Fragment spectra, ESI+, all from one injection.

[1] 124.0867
Ion at 124.0861, int. 100 C6H10N3+ precursor / Ion at 83.0601, int. 6 C4H7N2+ (C2H3N lost) / Ion at 82.0521, int. 4 / Ion at 85.0397, int. 4
ID: The ion is C6H10N3+. Confidence 1.00. RT 9.9 min.

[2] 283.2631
Ion at 247.2422, int. 100 C18H31+ (2 H2O lost) / Ion at 265.2534, int. 66 C18H33O+ (H2O lost) / Ion at 109.1004, int. 58 C8H13+ / Ion at 209.1880, int. 37 C14H25O+ (C4H10O lost) / Ion at 126.1030, int. 27 / Ion at 223.2137, int. 27 / Ion at 167.1413, int. 25 / Ion at 243.8973, int. 24 / Ion at 135.1142, int. 23 / Ion at 177.1562, int. 23 / Ion at 205.1950, int. 23 C15H25+ (C3H10O2 lost) / Ion at 260.9070, int. 22 / Ion at 195.1894, int. 21 / Ion at 214.1848, int. 18
ID: The ion is C18H35O2+. Class: Lactones. Confidence 1.00. RT 7.1 min.
Chance of each structure for C18H34O2 [M+H]+: 5-tetradecyloxolan-2-one, CCCCCCCCCCCCCCC1CCC(=O)O1 17%; 6-tridecyloxan-2-one, CCCCCCCCCCCCCC1CCCC(=O)O1 9%; 13-hexyl-oxacyclotridecan-2-one, CCCCCCC1CCCCCCCCCCC(=O)O1 5%; something else 69%

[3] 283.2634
Ion at 247.2420, int. 100 C18H31+ (2 H2O lost) / Ion at 265.2516, int. 95 C18H33O+ (H2O lost) / Ion at 248.2474, int. 34 / Ion at 191.1801, int. 32 / Ion at 85.0999, int. 26 C6H13+ / Ion at 167.1445, int. 20 / Ion at 163.1458, int. 19 / Ion at 177.1660, int. 18 / Ion at 209.1836, int. 16 / Ion at 109.0986, int. 16 / Ion at 195.1770, int. 16 / Ion at 171.1376, int. 16 C10H19O2+ / Ion at 83.0853, int. 15 C6H11+ / Ion at 97.0964, int. 15
ID: The ion is C18H35O2+. Confidence 1.00. RT 7.0 min.

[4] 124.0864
Ion at 124.0866, int. 100 C6H10N3+ precursor / Ion at 83.0597, int. 15 C4H7N2+ (C2H3N lost) / Ion at 84.0620, int. 8 / Ion at 105.9897, int. 2
ID: The ion is C6H10N3+. Confidence 0.98. RT 9.7 min.

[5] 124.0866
Ion at 124.0861, int. 100 C6H10N3+ precursor / Ion at 83.0608, int. 12 C4H7N2+ (C2H3N lost) / Ion at 84.0818, int. 6 / Ion at 97.0761, int. 5 C5H9N2+ (HCN lost)
ID: The ion is C6H10N3+. Confidence 1.00. RT 9.7 min.

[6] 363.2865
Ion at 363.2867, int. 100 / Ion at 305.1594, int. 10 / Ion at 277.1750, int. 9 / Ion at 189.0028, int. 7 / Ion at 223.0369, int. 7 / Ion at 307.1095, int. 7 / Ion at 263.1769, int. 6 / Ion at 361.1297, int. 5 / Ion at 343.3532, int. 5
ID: No confident match or formula. RT 7.0 min.

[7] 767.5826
Ion at 357.2777, int. 100 C24H37O2+ / Ion at 358.2848, int. 38 C24H38O2+• / Ion at 713.5480, int. 14 C48H73O4+ (3 H2O lost) / Ion at 181.1232, int. 8 / Ion at 731.5601, int. 7 C48H75O5+ (2 H2O lost) / Ion at 133.1025, int. 5 / Ion at 339.2767, int. 5 / Ion at 749.5728, int. 5 C48H77O6+ (H2O lost) / Ion at 121.0983, int. 4 / Ion at 321.2525, int. 4
ID: Level 3: C48H78O7 | [M+H]+ | CC(CCC(=O)OC(=O)CCC(C)C1CCC2C3C(O)CC4CC(O)CCC4(C)C3CCC12C)C1CCC2C3C(O)CC4CC(O)CCC4(C)C3CCC12C or isomer. RT 7.6 min.

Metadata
Source: Homo sapiens
Instrument: maXis
Sample: method: reverse phase C18, ESI positive, maXis II; extract: methanol-water (1:1); clinical group: healthy; material: feces
Project: twin study
Tags: fecal, NAFLD, twins
